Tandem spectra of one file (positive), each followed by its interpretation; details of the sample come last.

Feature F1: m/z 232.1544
139.076 = 100 <C8H11O2+ (loss of C3H11NO2)>; 111.081 = 72 <C7H11O+>; 157.086 = 24 <C8H13O3+ (loss of C3H9NO)>; 172.133 = 14 <C9H18NO2+ (loss of C2H4O2)>; 179.107 = 11 <C11H15O2+ (loss of 2 H2O + NH3)>; 137.096 = 6 <C9H13O+ (loss of C2H9NO3)>; 197.118 = 6 <C11H17O3+ (loss of H2O + NH3)>; 199.097 = 6; 133.102 = 6 <C10H13+ (loss of CH9NO4)>; 232.154 = 5 <C11H22NO4+ precursor>; 217.107 = 5; 119.086 = 5 <C9H11+>; 97.065 = 4 <C6H9O+>; 95.049 = 4 <C6H7O+>; 93.070 = 4 <C7H9+>; 123.081 = 4 <C8H11O+>; 151.112 = 4 <C10H15O+ (loss of CH7NO3)>; 169.086 = 4; 99.044 = 4; 151.076 = 4; 154.123 = 4; 170.118 = 3; 153.091 = 3; 161.096 = 3; 107.086 = 3; 109.065 = 3; 97.101 = 3; 187.097 = 3
Annotation: Composition C11H22NO4+; not identified further. Estimated probability 1.00. Elutes at 2.2 min.

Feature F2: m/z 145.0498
99.044 = 100 <C5H7O2+ (loss of CH2O2)>; 100.112 = 30; 71.049 = 26 <C4H7O+ (loss of C2H2O3)>; 127.039 = 24 <C6H7O3+ (loss of H2O)>; 145.050 = 18 <C6H9O4+ precursor>; 122.019 = 18; 85.028 = 17 <C4H5O2+ (loss of C2H4O2)>; 81.034 = 14 <C5H5O+ (loss of CH2O2 + H2O)>; 84.960 = 13; 121.966 = 13; 98.060 = 8; 128.071 = 7; 81.070 = 7; 57.034 = 6 <C3H5O+ (loss of C3H4O3)>; 111.044 = 6; 100.047 = 6; 100.076 = 4; 69.034 = 4 <C4H5O+ (loss of C2H4O3)>; 70.065 = 4; 110.060 = 4; 103.956 = 4; 72.081 = 3; 53.039 = 3; 83.049 = 3; 86.097 = 3; 55.055 = 3; 129.055 = 3; 101.060 = 3
Annotation: Composition C6H9O4+; not identified further. Estimated probability 1.00. Elutes at 2.0 min.

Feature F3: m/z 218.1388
183.102 = 100 <C10H15O3+ (loss of H2O + NH3)>; 99.044 = 27 <C5H7O2+>; 165.091 = 24 <C10H13O2+ (loss of 2 H2O + NH3)>; 155.107 = 14 <C9H15O2+ (loss of CH5NO2)>; 184.105 = 14; 137.096 = 8 <C9H13O+ (loss of CH7NO3)>; 127.076 = 8 <C7H11O2+ (loss of C3H9NO2)>; 123.081 = 8 <C8H11O+ (loss of C2H9NO3)>; 141.091 = 7 <C8H13O2+ (loss of C2H7NO2)>; 125.060 = 5 <C7H9O2+ (loss of C3H11NO2)>; 119.086 = 5 <C9H11+ (loss of CH9NO4)>; 147.081 = 4 <C10H11O+ (loss of H9NO3)>; 95.086 = 4 <C7H11+>; 166.095 = 4; 97.065 = 4; 200.128 = 3; 202.098 = 3; 87.044 = 3; 139.076 = 3; 172.952 = 3; 109.101 = 2; 93.070 = 2; 154.942 = 2; 111.081 = 2; 144.081 = 2; 169.013 = 2; 201.113 = 2
Annotation: Likely formula C10H16O4 ([M+NH4]+, ion C10H20NO4+). Estimated probability 0.98. Elutes at 1.9 min.
Possible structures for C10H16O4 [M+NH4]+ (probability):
18% 6,9-dioxo-decanoic acid, CC(=O)CCC(=O)CCCCC(=O)O
82% none of these

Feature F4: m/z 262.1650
87.044 = 100 <C4H7O2+>; 120.081 = 94; 116.071 = 87; 209.118 = 57 <C12H17O3+ (loss of 2 H2O + NH3)>; 181.123 = 50 <C11H17O2+ (loss of CH7NO3)>; 123.081 = 39 <C8H11O+>; 227.128 = 36 <C12H19O4+ (loss of H2O + NH3)>; 111.080 = 35 <C7H11O+>; 81.034 = 29 <C5H5O+>; 169.086 = 27 <C9H13O3+ (loss of C3H11NO2)>; 141.091 = 26 <C8H13O2+>; 135.092 = 25; 151.076 = 25 <C9H11O2+>; 101.060 = 24 <C5H9O2+>; 99.044 = 24 <C5H7O2+>; 95.086 = 22 <C7H11+>; 95.049 = 21 <C6H7O+>; 160.076 = 21 <C10H10NO+>; 149.096 = 21 <C10H13O+>; 163.112 = 21 <C11H15O+ (loss of CH9NO4)>; 81.070 = 19 <C6H9+>; 125.096 = 19 <C8H13O+>; 139.076 = 18 <C8H11O2+>; 109.101 = 17 <C8H13+>; 191.107 = 17 <C12H15O2+ (loss of H9NO3)>; 113.060 = 17 <C6H9O2+>; 127.076 = 17 <C7H11O2+>; 70.065 = 16
Annotation: Composition C12H24NO5+; not identified further. Estimated probability 0.93. Elutes at 2.1 min.

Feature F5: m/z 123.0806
123.081 = 100 <C8H11O+ precursor>; 95.086 = 63 <C7H11+ (loss of CO)>; 79.054 = 44 <C6H7+ (loss of C2H4O)>; 67.055 = 29 <C5H7+ (loss of C3H4O)>; 81.070 = 21 <C6H9+ (loss of C2H2O)>; 79.018 = 13 <C5H3O+ (loss of C3H8)>; 95.049 = 11 <C6H7O+ (loss of C2H4)>; 105.070 = 10 <C8H9+ (loss of H2O)>; 93.070 = 8 <C7H9+ (loss of CH2O)>; 96.089 = 6; 55.055 = 5 <C4H7+ (loss of C4H4O)>; 96.044 = 4; 70.013 = 4; 88.023 = 4; 100.024 = 4; 112.039 = 3; 56.965 = 3; 80.058 = 3; 81.034 = 2; 55.018 = 2; 82.014 = 2; 96.081 = 2; 82.073 = 2; 68.058 = 2; 69.034 = 2; 65.039 = 2; 57.034 = 1; 106.073 = 1
Annotation: Composition C8H11O+; not identified further. Estimated probability 1.00. Elutes at 2.2 min.

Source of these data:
Source: Homo sapiens
Instrument: Q Exactive
Study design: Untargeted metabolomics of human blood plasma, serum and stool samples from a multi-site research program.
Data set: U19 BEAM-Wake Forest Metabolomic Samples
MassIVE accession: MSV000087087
